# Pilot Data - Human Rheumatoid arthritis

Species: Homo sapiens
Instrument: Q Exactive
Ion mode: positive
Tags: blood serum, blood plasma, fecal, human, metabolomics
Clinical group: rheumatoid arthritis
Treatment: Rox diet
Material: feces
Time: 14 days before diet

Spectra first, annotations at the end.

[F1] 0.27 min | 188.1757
strong (>30%): 72.081 [C4H10N+ from *CCCCN] 100.076 [C5H10NO+ from *CCCNC(C)=O] 171.149 [C9H19N2O+ (loss of NH3)] 188.176 [precursor]
medium (5-30%): 117.102 [C5H13N2O+ from *NCCCNC(C)=O]
weak (<5%): 114.091 [C6H12NO+ (loss of C3H10N2)]
[F2] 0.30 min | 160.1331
strong (>30%): 101.060 [C5H9O2+ (loss of C3H9N)] 160.133 [precursor]
medium (5-30%): 55.055 [C4H7+] 60.081 [C3H10N+]
weak (<5%): 59.050 83.049 [C5H7O+ (loss of C3H11NO)] 87.100 125.060 142.086 143.126
[F3] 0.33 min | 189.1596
strong (>30%): 60.081 [C3H10N+] 84.081 [C5H10N+] 130.086 [C6H12NO2+ (loss of C3H9N)] 189.160 [precursor]
medium (5-30%): 72.081 [C4H10N+] 100.076 [C5H10NO+ (loss of C4H11NO)] 115.087 [C5H11N2O+ (loss of C4H10O)] 126.091 [C7H12NO+ (loss of C2H9NO)] 129.102 [C6H13N2O+ (loss of C3H8O)] 184.012
weak (<5%): 70.065 73.084 86.060 101.079 112.076 116.071 118.086 130.050 144.138 166.002 172.097 172.153
[F4] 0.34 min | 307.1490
strong (>30%): 84.081 [C5H10N+] 130.086 [C6H12NO2+]
medium (5-30%): 70.065 [C4H8N+] 110.071 116.071 [C5H10NO2+] 172.097 [C8H14NO3+] 235.129 [C9H19N2O5+ (loss of C3H4O2)] 244.119 [C11H18NO5+ (loss of CH5NO2)] 261.145 [C11H21N2O5+ (loss of CH2O2)] 289.139 [C12H21N2O6+ (loss of H2O)] 307.151 [precursor]
weak (<5%): 72.081 [C4H10N+] 84.045 [C4H6NO+] 86.097 [C5H12N+] 126.092 127.039 [C6H7O3+] 128.071 [C6H10NO2+] 156.102 186.076 223.144 243.134 [C11H19N2O4+ (loss of CH2O2 + H2O)] 279.038
[F5] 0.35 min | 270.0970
strong (>30%): 110.071 126.055 [C6H8NO2+] 270.097 [precursor]
medium (5-30%): 70.065 [C4H8N+] 84.081 [C5H10N+] 99.044 [C5H7O2+] 111.075 156.077 226.071 [C10H12NO5+ (loss of C2H4O)] 229.056 247.067
weak (<5%): 72.081 [C4H10N+] 84.045 [C4H6NO+] 86.096 [C5H12N+] 97.028 [C5H5O2+] 105.003 108.044 [C6H6NO+] 127.039 [C6H7O3+] 157.108 201.060 242.197 252.086 [C12H14NO5+ (loss of H2O)]
[F6] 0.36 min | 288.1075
strong (>30%): 166.050 [C8H8NO3+] 270.097 [C12H16NO6+ (loss of H2O)] 288.108 [precursor]
medium (5-30%): 69.034 [C4H5O+] 70.065 [C4H8N+] 86.096 [C5H12N+] 99.044 [C5H7O2+] 100.076 [C5H10NO+] 136.039 [C7H6NO2+] 148.039 [C8H6NO2+] 154.050 [C7H8NO3+] 162.055 [C9H8NO2+] 171.149 172.153 175.119 180.065 [C9H10NO3+] 234.076 [C12H12NO4+ (loss of 3 H2O)] 252.087 [C12H14NO5+ (loss of 2 H2O)]
weak (<5%): 60.056 116.071 [C5H10NO2+] 156.113 158.092
[F7] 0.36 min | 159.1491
strong (>30%): 86.096 [C5H12N+ from *CCCCCN] 142.123 [C8H16NO+ (loss of NH3)] 159.149 [precursor]
medium (5-30%): 70.065 86.060 [C4H8NO+ from *CNC(=O)CC] 103.123 [C5H15N2+ from *NCCCCCN] 113.071
weak (<5%): 57.034 [C3H5O+] 69.070 [C5H9+ (loss of C3H10N2O)] 74.060 [C3H8NO+ (loss of C5H11N)] 114.055
[F8] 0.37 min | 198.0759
strong (>30%): 162.055 [C9H8NO2+ (loss of 2 H2O)] 180.066 [C9H10NO3+ (loss of H2O)] 198.076 [precursor]
medium (5-30%): 134.060 [C8H8NO+ (loss of CH2O2 + H2O)] 152.071 [C8H10NO2+ (loss of CH2O2)] 153.042 [C7H7NO3+•]
weak (<5%): 106.065 136.076 152.082
[F9] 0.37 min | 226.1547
strong (>30%): 209.128 [C11H17N2O2+ (loss of NH3)] 226.155 [precursor]
medium (5-30%): 70.065 [C4H8N+] 84.081 [C5H10N+] 96.044 [C5H6NO+] 110.071 [C5H8N3+] 125.071 [C6H9N2O+] 156.077 [C6H10N3O2+ (loss of C5H10)] 181.133 [C10H17N2O+ (loss of CH3NO)]
weak (<5%): 83.061 84.045 120.081 129.102 153.066 180.099 180.115 208.061
[F10] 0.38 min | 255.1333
strong (>30%): 84.081 [C5H10N+] 110.071 126.055 [C6H8NO2+] 130.086 [C6H12NO2+] 255.135 [precursor]
medium (5-30%): 70.065 [C4H8N+] 72.081 [C4H10N+] 84.045 [C4H6NO+] 86.096 [C5H12N+] 116.071 [C5H10NO2+] 120.081 [C8H10N+] 123.055 [C6H7N2O+] 129.102 [C6H13N2O+] 140.082 156.077 192.102 [C11H14NO2+ (loss of CH5NO2)] 210.112 [C11H16NO3+ (loss of CH3NO)] 227.008 237.088 237.135
weak (<5%): 84.960 97.029 [C5H5O2+]
[F11] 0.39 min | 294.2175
strong (>30%): 72.081 [C4H10N+] 206.118 [C12H16NO2+ (loss of C4H12N2)] 277.191 [C16H25N2O2+ (loss of NH3)] 294.217 [precursor]
medium (5-30%): 84.081 [C5H10N+] 107.049 [C7H7O+] 223.144 [C12H19N2O2+ (loss of C4H9N)]
weak (<5%): 86.097 88.039 120.081 129.102 [C6H13N2O+] 130.086 144.102 147.113 149.060 [C9H9O2+] 210.112 230.138 248.149 258.134 276.144
[F12] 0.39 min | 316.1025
strong (>30%): 166.050 [C8H8NO3+] 298.092 [C13H16NO7+ (loss of H2O)]
medium (5-30%): 70.065 84.081 154.050 [C7H8NO3+] 160.039 178.050 [C9H8NO3+] 188.034 190.050 [C10H8NO3+] 202.050 [C11H8NO3+] 208.060 [C10H10NO4+] 232.060 [C12H10NO4+ (loss of CH8O4)] 262.071 [C13H12NO5+ (loss of 3 H2O)] 280.082 [C13H14NO6+ (loss of 2 H2O)] 316.102 [precursor]
weak (<5%): 72.081 116.071 129.102 164.034 [C8H6NO3+] 196.060 [C9H10NO4+] 220.060 [C11H10NO4+ (loss of C2H8O4)] 244.060 [C13H10NO4+ (loss of H8O4)]
[F13] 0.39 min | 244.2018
strong (>30%): 100.076 [C5H10NO+] 244.202 [precursor]
medium (5-30%): 70.065 [C4H8N+] 84.081 [C5H10N+] 114.091 [C6H12NO+] 128.107 [C7H14NO+] 198.124 227.176 [C12H23N2O2+ (loss of NH3)]
weak (<5%): 72.045 72.081 86.096 129.102
[F14] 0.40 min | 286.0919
strong (>30%): 178.050 [C9H8NO3+] 208.061 [C10H10NO4+ (loss of C2H6O3)] 268.082 [C12H14NO6+ (loss of H2O)]
medium (5-30%): 70.065 [C4H8N+] 84.081 [C5H10N+] 116.071 [C5H10NO2+] 134.060 [C8H8NO+] 160.039 [C9H6NO2+] 166.050 [C8H8NO3+] 185.092 186.055 [C11H8NO2+] 188.034 [C10H6NO3+ (loss of C2H10O4)] 190.050 [C10H8NO3+ (loss of C2H8O4)] 202.050 [C11H8NO3+ (loss of CH8O4)] 204.066 [C11H10NO3+ (loss of CH6O4)] 214.050 [C12H8NO3+ (loss of H8O4)] 222.076 [C11H12NO4+ (loss of CH2O2 + H2O)] 232.061 [C12H10NO4+ (loss of 3 H2O)] 250.071 [C12H12NO5+ (loss of 2 H2O)] 286.093 [precursor]
weak (<5%): 61.029 [C2H5O2+] 164.034 [C8H6NO3+]
[F15] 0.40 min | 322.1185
strong (>30%): 304.108 [C18H14N3O2+ (loss of H2O)] 322.118 [precursor]
medium (5-30%): 276.113 [C17H14N3O+ (loss of CH2O2)]
weak (<5%): 70.067 84.083 130.086 248.119
[F16] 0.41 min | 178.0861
strong (>30%): 132.081 [C9H10N+ (loss of CH2O2)] 178.086 [precursor]
medium (5-30%): 91.054 [C7H7+ (loss of C3H5NO2)] 105.070 [C8H9+ (loss of C2H3NO2)] 115.054 [C9H7+ (loss of CH5NO2)] 117.057 117.070 [C9H9+ (loss of CH3NO2)] 134.096 [C9H12N+ (loss of CO2)] 160.039 160.076 [C10H10NO+ (loss of H2O)] 172.952
[F17] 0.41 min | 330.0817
strong (>30%): 214.050 [C12H8NO3+] 232.061 [C12H10NO4+ (loss of CH6O5)] 294.061 [C13H12NO7+ (loss of 2 H2O)] 312.071 [C13H14NO8+ (loss of H2O)] 330.082 [precursor]
medium (5-30%): 70.065 [C4H8N+] 72.081 [C4H10N+] 84.045 [C4H6NO+] 84.081 [C5H10N+] 86.097 [C5H12N+] 116.071 [C5H10NO2+] 129.102 154.050 [C7H8NO3+] 160.039 [C9H6NO2+] 164.034 [C8H6NO3+] 166.050 [C8H8NO3+] 178.050 [C9H8NO3+] 188.034 [C10H6NO3+] 190.050 [C10H8NO3+] 206.045 [C10H8NO4+] 208.061 [C10H10NO4+] 276.050 [C13H10NO6+ (loss of 3 H2O)]
[F18] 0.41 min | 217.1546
strong (>30%): 72.081 [C4H10N+] 84.081 [C5H10N+] 129.102 [C6H13N2O+ (loss of C4H8O2)] 130.086 [C6H12NO2+ (loss of C4H9NO)] 217.155 [precursor]
medium (5-30%): 70.065 [C4H8N+] 71.049 [C4H7O+] 74.060 [C3H8NO+] 116.071 [C5H10NO2+] 147.113 [C6H15N2O2+ (loss of C4H6O)] 154.123 [C9H16NO+ (loss of CH5NO2)] 181.133 [C10H17N2O+ (loss of 2 H2O)] 199.144 [C10H19N2O2+ (loss of H2O)]
weak (<5%): 56.965 84.044 84.960 112.076 [C6H10NO+] 115.087 154.087 171.149 199.028 200.128 [C10H18NO3+ (loss of NH3)]
[F19] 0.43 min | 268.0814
strong (>30%): 160.039 [C9H6NO2+] 178.050 [C9H8NO3+ (loss of C3H6O3)] 190.050 [C10H8NO3+ (loss of C2H6O3)] 208.060 [C10H10NO4+ (loss of C2H4O2)] 268.082 [precursor]
medium (5-30%): 61.029 [C2H5O2+] 134.060 [C8H8NO+] 136.062 146.060 [C9H8NO+] 162.055 [C9H8NO2+] 164.034 [C8H6NO3+] 166.050 [C8H8NO3+] 180.065 [C9H10NO3+ (loss of C3H4O3)] 186.055 [C11H8NO2+ (loss of CH6O4)] 188.034 [C10H6NO3+ (loss of C2H8O3)] 202.050 [C11H8NO3+ (loss of CH6O3)] 204.066 [C11H10NO3+ (loss of CH2O2 + H2O)] 206.045 [C10H8NO4+ (loss of C2H6O2)] 214.050 [C12H8NO3+ (loss of 3 H2O)] 222.076 [C11H12NO4+ (loss of CH2O2)] 232.060 [C12H10NO4+ (loss of 2 H2O)] 250.071 [C12H12NO5+ (loss of H2O)]
[F20] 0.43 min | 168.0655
strong (>30%): 150.055 [C8H8NO2+ (loss of H2O)] 168.066 [precursor]
medium (5-30%): 95.060 153.042 [C7H7NO3+•]
weak (<5%): 56.050 56.965 84.081 94.065 96.044 105.963 112.087 122.060 [C7H8NO+ (loss of CH2O2)] 126.055 130.982 135.031 136.040 [C7H6NO2+ (loss of CH4O)] 138.055 140.056 140.071 144.998 150.102 154.050 [C7H8NO3+ (loss of CH2)]
[F21] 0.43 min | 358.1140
strong (>30%): 70.066 [C4H8N+] 72.081 [C4H10N+] 84.045 [C4H6NO+] 84.081 [C5H10N+] 86.097 [C5H12N+] 129.102 151.039 [C8H7O3+] 179.034 [C9H7O4+] 184.043 196.060 [C9H10NO4+]
medium (5-30%): 110.071 116.071 [C5H10NO2+] 128.071 [C6H10NO2+] 130.086 [C6H12NO2+] 147.113 150.055 [C8H8NO2+] 166.050 [C8H8NO3+] 178.050 [C9H8NO3+] 232.061 [C12H10NO4+] 277.118 340.103 [C15H18NO8+ (loss of H2O)] 340.150
[F22] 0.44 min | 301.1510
strong (>30%): 70.066 [C4H8N+] 72.081 [C4H10N+] 84.081 [C5H10N+] 86.097 [C5H12N+] 110.071 [C5H8N3+] 129.102 [C6H13N2O+]
medium (5-30%): 60.045 [C2H6NO+] 74.060 [C3H8NO+] 84.045 [C4H6NO+] 88.039 [C3H6NO2+] 102.055 [C4H8NO2+] 114.066 [C4H8N3O+] 116.071 [C5H10NO2+] 127.087 [C6H11N2O+] 130.086 [C6H12NO2+] 136.076 [C8H10NO+] 147.113 [C6H15N2O2+] 155.081 [C7H11N2O2+] 186.087 [C7H12N3O3+] 228.113 237.088 301.151 [precursor]
[F23] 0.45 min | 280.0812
strong (>30%): 70.065 [C4H8N+] 72.081 84.045 [C4H6NO+] 84.081 [C5H10N+] 86.097 120.081 [C8H10N+] 130.087 220.060 [C11H10NO4+ (loss of C2H4O2)] 232.061 [C12H10NO4+ (loss of CH4O2)] 262.070 [C13H12NO5+ (loss of H2O)] 280.082 [precursor]
medium (5-30%): 81.034 [C5H5O+] 110.071 129.103 151.123 164.034 [C8H6NO3+] 166.051 [C8H8NO3+] 190.050 [C10H8NO3+ (loss of C3H6O3)] 202.049 [C11H8NO3+ (loss of C2H6O3)] 235.181 244.061 [C13H10NO4+ (loss of 2 H2O)] 263.103
[F24] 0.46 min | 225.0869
strong (>30%): 84.081 [C5H10N+] 154.050 [C7H8NO3+ (loss of C3H5NO)] 225.087 [precursor]
medium (5-30%): 70.066 [C4H8N+] 72.045 [C3H6NO+] 72.081 [C4H10N+] 82.065 [C5H8N+] 84.044 [C4H6NO+] 86.097 110.071 116.071 [C5H10NO2+] 120.081 [C8H10N+] 130.086 136.039 [C7H6NO2+ (loss of C3H7NO2)] 136.076 [C8H10NO+ (loss of C2H3NO3)] 178.050 [C9H8NO3+ (loss of CH5NO)] 179.118 207.077 [C10H11N2O3+ (loss of H2O)] 208.061 [C10H10NO4+ (loss of NH3)]
weak (<5%): 96.044 [C5H6NO+] 196.061 [C9H10NO4+ (loss of CH3N)] 197.130
[F25] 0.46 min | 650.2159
strong (>30%): 84.045 [C4H6NO+] 102.055 [C4H8NO2+] 130.050 [C5H8NO3+] 217.082 [C8H13N2O5+] 245.077 [C9H13N2O6+]
medium (5-30%): 70.029 [C3H4NO+] 88.040 [C3H6NO2+] 120.066 [C4H10NO3+] 158.045 [C6H8NO4+] 181.060 [C8H9N2O3+] 182.045 [C8H8NO4+] 199.072 [C8H11N2O4+] 213.087 [C9H13N2O4+] 227.066 [C9H11N2O5+] 231.097 [C9H15N2O5+] 240.983 [C5H5O11+] 269.078 [C11H13N2O6+] 320.089 328.113 [C13H18N3O7+] 338.099 [C14H16N3O7+] 346.125 [C13H20N3O8+] 356.110 [C14H18N3O8+]

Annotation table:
F1 (188.1757): N1-Acetylspermidine, C9H21N3O, [M+H]+, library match (level 2). SMILES N(CCCCN)CCCNC(C)=O
F2 (160.1331): Composition C8H18NO2+; not identified further.
F3 (189.1596): Composition C9H21N2O2+; not identified further.
F4 (307.1490): C12H23N2O7+; most likely C12H22N2O7 as [M+H]+. No structure assigned. (p = 0.96)
F5 (270.0970): Composition C12H16NO6+; not identified further. This ion alone may not settle the call.
F6 (288.1075): Composition C12H18NO7+; not identified further. Class: Benzene and substituted derivatives.
F7 (159.1491): C3:0 Cadaverine, C8H18N2O, [M+H]+, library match (level 2). SMILES C(N)CCCCNC(=O)CC
F8 (198.0759): Composition C9H12NO4+; not identified further. Class: Benzene and substituted derivatives. (p = 1.00)
F9 (226.1547): C11H20N3O2+; most likely C11H19N3O2 as [M+H]+. No structure assigned. (p = 0.93).
Candidates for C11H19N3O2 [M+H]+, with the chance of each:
- NCCCCC1NC(=O)C2CCCN2C1=O 0.40
- not listed 0.60
F10 (255.1333): C12H19N2O4+; most likely C12H18N2O4 as [M+H]+. No structure assigned. (p = 0.94).
Candidates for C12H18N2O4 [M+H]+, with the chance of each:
- Pyridosine, Cc1cc(=O)c(O)cn1CCCCC(N)C(=O)O 0.30
- Cc1c(O)c(=O)ccn1CCCCC(N)C(=O)O 0.07
- NC(CCCC[n+]1cc([O-])cc(CO)c1)C(=O)O 0.06
- Furosine, NC(CCCCNCC(=O)c1ccco1)C(=O)O 0.03
- Cc1cc(O)cc(=O)n1CCCCC(N)C(=O)O (in silico) 0.03
- not listed 0.51
F11 (294.2175): Composition C16H28N3O2+; not identified further. Class: Phenols.
F12 (316.1025): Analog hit: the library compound | O=C(O)c1ccc(O)c(NCC(O)C(O)C(O)CO)c1 | [M+H]+ | delta +27.9949 | +CO. (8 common, 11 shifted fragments) Likely C13H17NO8, observed as [M+H]+. The scaffold is a hypothesis.
F13 (244.2018): C12H26N3O2+; most likely C12H25N3O2 as [M+H]+. No structure assigned. Class: Carboxylic acids and derivatives.
Candidates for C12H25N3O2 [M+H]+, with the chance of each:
- CCC(=O)NCCCCNCCCNC(C)=O (in silico) 0.17
- CCC(=O)NCCCNCCCCNC(C)=O (in silico) 0.04
- not listed 0.79
F14 (286.0919): C12H16NO7+; most likely C12H15NO7 as [M+H]+. No structure assigned. (p = 0.98)
F15 (322.1185): C18H16N3O3+; most likely C18H15N3O3 as [M+H]+. No structure assigned. (p = 0.87).
Candidates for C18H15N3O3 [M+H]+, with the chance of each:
- Brevianamide M, O=C1NC(O)c2nc3ccccc3c(=O)n2C1Cc1ccccc1 0.50
- O=C1C2=C(C3=NCCc4c[nH]c1c43)C1(C=CC(=O)C3OC31)CCN2 (in silico) 0.05
- not listed 0.45
F16 (178.0861): Composition C10H12NO2+; not identified further.
F17 (330.0817): Composition C13H16NO9+; not identified further. (p = 1.00)
F18 (217.1546): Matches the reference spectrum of Lys-C4:0. Formula C10H20N2O3, ion [M+H]+, structure CCCC(=O)NC(CCCCN)C(=O)O. Ambiguous: C4:0 N-Acyl Lysine (CCCC(=O)NCCCCC(N)C(=O)O) fits too.
F19 (268.0814): Composition C12H14NO6+; not identified further. Co-elutes with F14, which gives this ion as a fragment: possibly formed in the source.
F20 (168.0655): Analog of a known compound (CCCNc1cc(C(=O)O)ccc1O); mass difference -28.0313, -C2H4. (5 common, 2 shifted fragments) That gives C8H9NO3 ([M+H]+). The scaffold is a hypothesis.
F21 (358.1140): Composition C15H20NO9+; not identified further. (p = 0.91)
F22 (301.1510): C12H21N4O5+; most likely C12H20N4O5 as [M+H]+. No structure assigned. (p = 0.92)
F23 (280.0812): Best ion formula, uncertain: C13H14NO6+.
F24 (225.0869): Composition C10H13N2O4+; not identified further. (p = 1.00)
F25 (650.2159): C24H36N5O16+; most likely C24H35N5O16 as [M+H]+. No structure assigned. (p = 0.94).
Candidates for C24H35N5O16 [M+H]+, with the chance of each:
- CC(=O)NC(CC(=O)O)C(=O)NC(CCC(=O)O)C(=O)NC(CC(=O)O)C(=O)NC(CCC(=O)O)C(=O)NC(C(=O)O)C(C)O (in silico) 0.19
- not listed 0.81
